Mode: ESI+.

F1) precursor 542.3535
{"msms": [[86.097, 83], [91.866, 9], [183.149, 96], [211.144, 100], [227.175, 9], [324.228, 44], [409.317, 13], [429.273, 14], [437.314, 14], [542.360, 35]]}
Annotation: Assigned ions: 211.144 C11H19N2O2+, 183.149 C10H19N2O+, 86.097 C5H12N+. Ion C26H48N5O7+, likely [M+H]+ of C26H47N5O7; structure open. Likely class: Polypeptides. RT = 4.2 min

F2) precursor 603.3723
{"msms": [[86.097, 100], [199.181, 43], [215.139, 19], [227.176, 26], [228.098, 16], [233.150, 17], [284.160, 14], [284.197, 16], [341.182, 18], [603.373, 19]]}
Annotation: Peaks explained: 199.181 C11H23N2O+, 86.097 C5H12N+. Ion C27H51N6O9+, likely [M+H]+ of C27H50N6O9; structure open. Likely class: Carboxylic acids and derivatives. RT = 4.2 min

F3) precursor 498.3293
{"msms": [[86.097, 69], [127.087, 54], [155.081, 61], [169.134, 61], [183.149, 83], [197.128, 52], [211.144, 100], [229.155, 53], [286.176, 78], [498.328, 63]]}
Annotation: Ion C24H44N5O6+, likely [M+H]+ of C24H43N5O6; structure open. Likely class: Polypeptides. RT = 4.2 min

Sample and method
Organism or sample type: Escherichia coli
MS platform: Q Exactive
Preparation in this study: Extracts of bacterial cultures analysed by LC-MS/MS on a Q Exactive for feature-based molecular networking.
Strain: Nissle
Data set: LC-MS viewer Example Data E. coli Nissel
Repository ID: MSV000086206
